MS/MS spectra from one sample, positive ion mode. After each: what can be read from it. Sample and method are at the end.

spec = Spectrum(title="F1", prec_mz=173.1646, charge_state="1+", mz=[173.1653,157.1415,156.1378,131.1172,114.0886,103.1248], intensity=[100,13,81,8,6,8], ion=["C9H21N2O+ precursor","","C9H18NO+ (loss of NH3)","C6H15N2O+ (loss of C3H6)","",""])
Annotation: Ion C9H21N2O+, likely [M+H]+ of C9H20N2O; structure open. RT 32 s.

spec = Spectrum(title="F2", prec_mz=205.0968, charge_state="1+", mz=[189.0740,188.0702,170.0607,159.0903,147.0629,146.0592,144.0803,143.0730,142.0646,132.0797,130.0645,118.0645,115.0533,91.0514], intensity=[14,100,8,9,4,56,11,22,6,9,12,26,8,4], ion=["","C11H10NO2+ (loss of NH3)","C11H8NO+ (loss of H2O + NH3)","","","C9H8NO+ (loss of C2H5NO)","C10H10N+ (loss of CH3NO2)","C10H9N+•","C10H8N+ (loss of CH5NO2)","C9H10N+ (loss of C2H3NO2)","C9H8N+ indolylmethyl (quinolinium)","C8H8N+ (loss of C3H5NO2)","C9H7+ (loss of C2H6N2O2)",""])
Annotation: C11H12N2O2, seen as [M+H]+. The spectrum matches Tryptophan, C(=O)(O)C(N)Cc1c[nH]c2ccccc12 (MSI level 2). Compound class: Organoheterocyclic compounds / Indoles and derivatives. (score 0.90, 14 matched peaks). RT 61 s.

spec = Spectrum(title="F3", prec_mz=211.1075, charge_state="1+", mz=[211.1068,195.0864,194.0815,175.0862,167.1179,152.0332,150.0905,148.0742,139.1228,132.0784,123.0974,122.0956,122.0235,120.0815], intensity=[81,9,46,18,32,38,31,17,26,12,12,60,100,33], ion=["C10H15N2O3+ precursor","","C10H12NO3+ (loss of NH3)","C10H11N2O+ (loss of 2 H2O)","C9H15N2O+ (loss of CO2)","C7H6NO3+ (loss of C3H9N)","C9H12NO+ (loss of CH3NO2)","","C8H15N2+ (loss of C2O3)","","","C8H12N+ (loss of C2H3NO3)","C6H4NO2+ (loss of C4H11NO)","C8H10N+ (loss of C2H5NO3)"])
Annotation: Ion C10H15N2O3+, likely [M+H]+ of C10H14N2O3; structure open. RT 136 s.
Structure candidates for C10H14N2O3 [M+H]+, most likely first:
- NCCCCn1c(C=O)ccc1C(=O)O (in silico) (0.17)
- not listed (0.83)

spec = Spectrum(title="F4", prec_mz=225.1234, charge_state="1+", mz=[225.1224,189.1018,181.1329,162.0910,154.1424,153.1373,152.0325,137.1159,136.1121,134.0962,123.0251,122.0234,108.0833,108.0447], intensity=[100,15,52,15,17,29,17,13,90,35,13,86,11,12], ion=["C11H17N2O3+ precursor","C11H13N2O+ (loss of 2 H2O)","C10H17N2O+ (loss of CO2)","C10H12NO+ (loss of CH5NO2)","","C9H17N2+ (loss of C2O3)","","","C9H14N+ (loss of C2H3NO3)","C9H12N+ (loss of C2H5NO3)","","C6H4NO2+","","C6H6NO+"])
Annotation: Ion C11H17N2O3+, likely [M+H]+ of C11H16N2O3; structure open. RT 178 s.
Structure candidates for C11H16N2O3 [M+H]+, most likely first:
- NCCCCCn1c(C=O)ccc1C(=O)O (in silico) (0.12)
- not listed (0.88)

spec = Spectrum(title="F5", prec_mz=197.1279, charge_state="1+", mz=[162.0884,161.1042,154.1410,153.1383,137.1151,136.1118,134.0952,124.0372], intensity=[5,6,6,52,18,100,13,6], ion=["","","","C9H17N2+ (loss of CO2)","","C9H14N+ (loss of CH3NO2)","C9H12N+ (loss of CH5NO2)",""])
Annotation: The ion is C10H17N2O2+. RT 181 s.

spec = Spectrum(title="F6", prec_mz=302.1495, charge_state="1+", mz=[302.1486,286.1236,285.1221,257.1282,170.0602,160.0910,160.0723,159.0915,144.0779,142.0646,132.0803,130.0665,129.1003,125.0709], intensity=[17,12,59,8,19,10,7,100,10,11,44,14,7,7], ion=["C16H20N3O3+ precursor","","C16H17N2O3+ (loss of NH3)","C15H17N2O2+ (loss of CH3NO)","C11H8NO+","","","C10H11N2+","","","C9H10N+","","",""])
Annotation: C16H19N3O3, [M+H]+: trp-pro or an isomer (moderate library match). NC(Cc1c[nH]c2ccccc12)C(=O)N1CCCC1C(=O)O. Class: Carboxylic acids and derivatives. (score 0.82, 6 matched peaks). RT 202 s.

spec = Spectrum(title="F7", prec_mz=492.2448, charge_state="1+", mz=[492.2441,474.2347,307.1467,306.1439,288.1547,206.1001,205.0967,189.0723,188.0699,187.1062,160.1145,159.1122,159.0939,146.0606], intensity=[24,23,26,100,43,8,24,9,64,21,9,68,16,8], ion=["C23H34N5O7+ precursor","C23H32N5O6+ (loss of H2O)","","C15H20N3O4+","C12H22N3O5+","","C11H13N2O2+","","C11H10NO2+","","","C7H15N2O2+","","C9H8NO+"])
Annotation: Ion C23H34N5O7+, likely [M+H]+ of C23H33N5O7; structure open. RT 213 s.
Structure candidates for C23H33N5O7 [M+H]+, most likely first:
- CC(C)C(NC(=O)C(N)CO)C(=O)NC(C(=O)NC(Cc1c[nH]c2ccccc12)C(=O)O)C(C)O (in silico) (0.18)
- not listed (0.82)

spec = Spectrum(title="F8", prec_mz=470.2601, charge_state="1+", mz=[470.2597,452.2458,424.2547,340.1671,339.1663,260.1601,244.1365,243.1333,242.1488,211.1089,197.1288,183.1122,132.1007,101.0698], intensity=[14,17,8,24,100,34,8,55,35,21,26,63,13,14], ion=["C21H36N5O7+ precursor","","C20H34N5O5+ (loss of CH2O2)","","C15H23N4O5+","C11H22N3O4+","","C11H19N2O4+","C11H20N3O3+","C10H15N2O3+","C10H17N2O2+","C9H15N2O2+","","C4H9N2O+"])
Annotation: Ion C21H36N5O7+, likely [M+H]+ of C21H35N5O7; structure open. Likely class: Polypeptides. RT 222 s.
Structure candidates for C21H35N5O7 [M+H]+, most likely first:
- CC(C)CC(NC(=O)C(CCC(N)=O)NC(=O)C(NC(=O)C1CCC(=O)N1)C(C)C)C(=O)O (in silico) (0.12)
- CCC(C)C(NC(=O)C(CCC(N)=O)NC(=O)C(NC(=O)C1CCC(=O)N1)C(C)C)C(=O)O (in silico) (0.07)
- not listed (0.81)

spec = Spectrum(title="F9", prec_mz=692.4056, charge_state="1+", mz=[692.4035,677.3853,676.3774,675.3796,615.4918,261.1186,177.1107,155.0702,134.0862,133.0861,129.0517,125.0647,111.0440,99.0437], intensity=[100,7,25,53,8,5,8,7,6,20,8,6,7,8], ion=["C30H62NO16+ precursor","","C29H58NO16+ (loss of CH4)","C30H59O16+ (loss of NH3)","","","C8H17O4+","C8H11O3+","","C6H13O3+","","","C6H7O2+","C5H7O2+"])
Annotation: The ion is C30H62NO16+. RT 224 s.

spec = Spectrum(title="F10", prec_mz=652.4111, charge_state="1+", mz=[652.4104,637.3817,636.3829,635.3826,485.2948,397.2445,309.1872,279.1707,265.1649,221.1358,197.1270,177.1107,176.1075,133.0852], intensity=[100,9,17,58,5,5,7,6,7,9,5,16,5,23], ion=["C28H62NO15+ precursor","","C27H58NO15+ (loss of CH4)","C28H59O15+ (loss of NH3)","","","","","C12H25O6+","","","C8H17O4+","C11H14NO+","C6H13O3+"])
Annotation: The ion is C28H62NO15+. Likely class: Organooxygen compounds. RT 225 s.

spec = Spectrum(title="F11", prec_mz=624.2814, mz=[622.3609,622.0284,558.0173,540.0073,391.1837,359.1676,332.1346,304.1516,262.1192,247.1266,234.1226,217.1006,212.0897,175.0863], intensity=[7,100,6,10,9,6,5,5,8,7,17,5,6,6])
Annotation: Not annotated. RT 225 s.

spec = Spectrum(title="F12", prec_mz=696.4387, charge_state="1+", mz=[696.4368,680.4117,679.4099,573.3417,460.1872,441.2606,399.2502,277.1223,265.1670,221.1389,177.1133,133.0856,131.0704,117.0901], intensity=[100,13,30,3,3,3,3,3,5,3,8,16,3,3], ion=["C30H66NO16+ precursor","","C30H63O16+ (loss of NH3)","","","","","C19H17O2+","C15H23NO3+•","C10H21O5+","C11H15NO+•","C6H13O3+","C6H11O3+","C6H13O2+"])
Annotation: The ion is C30H66NO16+. RT 228 s.

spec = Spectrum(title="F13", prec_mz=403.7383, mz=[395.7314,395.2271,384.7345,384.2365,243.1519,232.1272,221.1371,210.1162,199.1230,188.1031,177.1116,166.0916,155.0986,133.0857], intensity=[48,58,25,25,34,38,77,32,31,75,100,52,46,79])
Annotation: Unassigned. RT 234 s.

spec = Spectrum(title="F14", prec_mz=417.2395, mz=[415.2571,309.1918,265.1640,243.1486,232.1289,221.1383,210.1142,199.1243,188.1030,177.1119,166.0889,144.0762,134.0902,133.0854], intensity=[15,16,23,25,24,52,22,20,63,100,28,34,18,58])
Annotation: Not annotated. RT 236 s.

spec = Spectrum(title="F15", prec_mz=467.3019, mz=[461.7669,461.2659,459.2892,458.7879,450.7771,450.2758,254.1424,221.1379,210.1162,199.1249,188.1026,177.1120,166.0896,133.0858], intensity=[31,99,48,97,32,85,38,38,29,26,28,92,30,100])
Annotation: Unknown. RT 239 s.

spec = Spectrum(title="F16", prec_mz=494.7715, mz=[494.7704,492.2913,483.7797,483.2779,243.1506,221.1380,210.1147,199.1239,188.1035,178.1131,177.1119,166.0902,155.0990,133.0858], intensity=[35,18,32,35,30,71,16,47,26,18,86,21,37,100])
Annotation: Unknown. RT 242 s.

spec = Spectrum(title="F17", prec_mz=475.2914, charge_state="1+", mz=[475.2853,230.1578,229.1549,221.1369,199.1237,178.1150,177.1118,168.1073,155.0993,146.0933,133.0862,124.0796,120.0798,111.0708], intensity=[8,13,100,14,8,7,43,7,26,14,54,7,6,6], ion=["C25H39N4O5+ precursor","","C11H21N2O3+","","C13H15N2+","","","","","","","","C8H10N+",""])
Annotation: Ion C25H39N4O5+, likely [M+H]+ of C25H38N4O5; structure open. RT 242 s.
Structure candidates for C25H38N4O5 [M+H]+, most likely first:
- CCC(C)C(NC(=O)C1CCCN1C(=O)C(Cc1ccccc1)NC(=O)C(N)C(C)C)C(=O)O (in silico) (0.08)
- CC(C)CC(NC(=O)C1CCCN1C(=O)C(Cc1ccccc1)NC(=O)C(N)C(C)C)C(=O)O (in silico) (0.04)
- not listed (0.88)

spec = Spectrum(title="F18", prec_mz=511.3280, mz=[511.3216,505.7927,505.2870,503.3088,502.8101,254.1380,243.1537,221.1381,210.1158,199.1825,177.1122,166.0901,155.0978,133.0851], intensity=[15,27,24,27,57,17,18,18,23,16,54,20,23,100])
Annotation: No confident match or formula. RT 245 s.

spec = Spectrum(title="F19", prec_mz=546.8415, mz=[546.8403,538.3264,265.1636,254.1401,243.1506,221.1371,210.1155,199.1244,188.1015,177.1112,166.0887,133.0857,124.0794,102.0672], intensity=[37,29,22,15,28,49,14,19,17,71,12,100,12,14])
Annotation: Not annotated. RT 247 s.

spec = Spectrum(title="F20", prec_mz=319.1654, charge_state="1+", mz=[319.1631,302.1034,301.1548,291.1745,289.1518,274.1635,273.1600,194.0810,176.0705,166.0862,149.0798,148.0751,134.0601,124.0768], intensity=[15,12,29,19,14,12,37,100,15,90,23,94,23,17], ion=["C17H23N2O4+ precursor","","C17H21N2O3+ (loss of H2O)","","","","C16H21N2O2+ (loss of CH2O2)","C10H12NO3+","C10H10NO2+","C9H12NO2+","","C9H10NO+","C8H8NO+",""])
Annotation: Ion C17H23N2O4+, likely [M+H]+ of C17H22N2O4; structure open. RT 252 s.

spec = Spectrum(title="F21", prec_mz=537.3892, charge_state="1+", mz=[537.3891,519.3760,484.3573,483.3569,338.2549,337.2515,319.2411,295.2072,229.1571,227.1426,209.1337,147.1122,130.0856,129.1019], intensity=[100,4,5,13,4,11,8,4,4,8,4,16,12,9], ion=["C30H53N2O6+ precursor","C30H51N2O5+ (loss of H2O)","","C30H47N2O3+ (loss of 3 H2O)","","","","C21H27O+","C16H21O+","C16H19O+","","C6H15N2O2+","C6H12NO2+","C6H13N2O+"])
Annotation: Level 3: C30H52N2O6 | [M+H]+ | Lys-CA or isomer | CC(CCC(=O)NC(CCCCN)C(=O)O)C1CCC2C3C(O)CC4CC(O)CCC4(C)C3CC(O)C12C. RT 266 s.

spec = Spectrum(title="F22", prec_mz=355.2626, charge_state="1+", mz=[355.2624,353.2482,337.2528,241.1938,213.1631,201.1624,199.1481,185.1324,183.1175,159.1163,157.1020,145.1009,135.1173,105.0698], intensity=[100,10,12,13,12,8,11,7,8,9,9,10,8,9], ion=["C24H35O2+ precursor","","C24H33O+ (loss of H2O)","C18H25+","C16H21+","C15H21+","C15H19+","C14H17+","C14H15+","C12H15+","C12H13+","C11H13+","C10H15+","C8H9+"])
Annotation: The ion is C24H35O2+. Likely class: Steroids and steroid derivatives. May be an in-source fragment. RT 266 s.

spec = Spectrum(title="F23", prec_mz=817.5822, charge_state="1+", mz=[392.2870,391.2833,375.2793,374.2779,373.2744,357.2680,356.2663,355.2633,338.2549,337.2526,319.2415,247.1676,245.1535,213.1627], intensity=[6,16,3,22,100,3,15,61,4,12,3,6,2,3], ion=["","C24H39O4+","","","C24H37O3+","","","C24H35O2+","","C24H33O+","","C16H23O2+","",""])
Annotation: The ion is C48H81O10+. Likely class: Steroids and steroid derivatives. RT 267 s.
Structure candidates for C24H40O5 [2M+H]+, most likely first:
- cholic acid, CC(CCC(=O)O)C1CCC2C3C(O)CC4CC(O)CCC4(C)C3CC(O)C12C (0.30)
- not listed (0.70)

spec = Spectrum(title="F24", prec_mz=565.3962, charge_state="1+", mz=[565.3967,563.3522,547.3845,529.3766,494.3368,338.2569,337.2513,319.2416,295.2066,240.1345,199.1495,175.1185,158.0918,115.0843], intensity=[100,2,5,2,3,2,4,4,1,1,2,10,9,2], ion=["C30H53N4O6+ precursor","","C30H51N4O5+ (loss of H2O)","","C30H44N3O3+ (loss of H9NO3)","","","","","","","C6H15N4O2+","C6H12N3O2+",""])
Annotation: [M+H]+ of C30H52N4O6. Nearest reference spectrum Arg-CA, CC(CCC(=O)NC(CCCN=C(N)N)C(=O)O)C1CCC2C3C(O)CC4CC(O)CCC4(C)C3CC(O)C12C; the fit is partial, so an isomer is as likely. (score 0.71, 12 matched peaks). RT 269 s.

spec = Spectrum(title="F25", prec_mz=391.2837, charge_state="1+", mz=[374.2806,373.2734,356.2689,355.2627,337.2529,211.1474,187.1492,173.1336,161.1316,159.1153,147.1159,145.0994,133.1003,119.0862], intensity=[12,56,30,100,22,11,10,11,10,17,27,23,11,13], ion=["C24H38O3+•","C24H37O3+ (loss of H2O)","","C24H35O2+ (loss of 2 H2O)","C24H33O+ (loss of 3 H2O)","C16H19+","C14H19+","","C12H17+","","C11H15+","","C10H13+","C9H11+"])
Annotation: The ion is C24H39O4+. Likely class: Steroids and steroid derivatives. RT 269 s.

spec = Spectrum(title="F26", prec_mz=835.5327, charge_state="1+", mz=[835.5304,447.2670,430.2664,429.2607,427.2585,408.2856,407.2780,390.2697,389.2649,353.2446,331.1944], intensity=[17,7,23,100,12,9,8,5,6,9,4], ion=["C48H76NaO10+ precursor","","","","C28H36NaO2+","","","","C22H38NaO4+","",""])
Annotation: The ion is C48H76NaO10+. Likely class: Steroids and steroid derivatives. RT 275 s.

spec = Spectrum(title="F27", prec_mz=250.1117, charge_state="1+", mz=[250.1115,194.0457,183.0500,182.0496,167.0224,165.0225,159.1146,152.0553,149.9976,134.0465], intensity=[70,12,12,100,7,14,4,6,5,31], ion=["C11H16N5S+ precursor","","","C6H8N5S+ (loss of C5H8)","","C6H5N4S+ (loss of C5H11N)","","","","C5H4N5+"])
Annotation: Ion C11H16N5S+, likely [M+H]+ of C11H15N5S; structure open. RT 278 s.
Structure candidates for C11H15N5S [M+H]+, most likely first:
- N-(3-methylbut-2-enyl)-2-methylsulfanyl-7H-purin-6-amine, CSc1nc(NCC=C(C)C)c2[nH]cnc2n1 (0.34)
- not listed (0.66)

spec = Spectrum(title="F28", prec_mz=799.5709, charge_state="1+", mz=[391.2840,375.2779,374.2773,373.2733,357.2673,356.2657,355.2628,337.2507,261.1851,241.1922,213.1601,193.1215,159.1172,145.0991], intensity=[15,6,29,100,3,24,85,5,3,3,3,3,3,4], ion=["C24H39O4+","","","C24H37O3+","","","C24H35O2+","C24H33O+","","","","","",""])
Annotation: The ion is C48H79O9+. This ion alone may not settle the call. RT 280 s.

spec = Spectrum(title="F29", prec_mz=839.5630, charge_state="1+", mz=[839.5608,632.9079,632.4121,450.2890,449.2868,433.2799,432.2800,431.2763,430.2630,429.2595,427.3200,373.2729,356.2651,355.2616], intensity=[15,4,4,5,15,5,25,100,13,40,5,7,9,19], ion=["C48H80NaO10+ precursor","","","","","C22H41O8+","","","","","","","",""])
Annotation: The ion is C48H80NaO10+. RT 282 s.

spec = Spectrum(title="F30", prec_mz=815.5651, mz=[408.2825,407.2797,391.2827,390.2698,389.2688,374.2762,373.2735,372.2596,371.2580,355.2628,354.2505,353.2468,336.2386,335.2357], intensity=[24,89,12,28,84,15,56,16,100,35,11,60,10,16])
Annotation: Unknown. RT 284 s.

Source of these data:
Sample origin: Homo sapiens
MS platform: maXis
Study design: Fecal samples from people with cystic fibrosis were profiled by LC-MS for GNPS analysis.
Material: feces
Clinical group: cystic fibrosis
Data set: CF Fecal study
Tags: cystic fibrosis, fecal
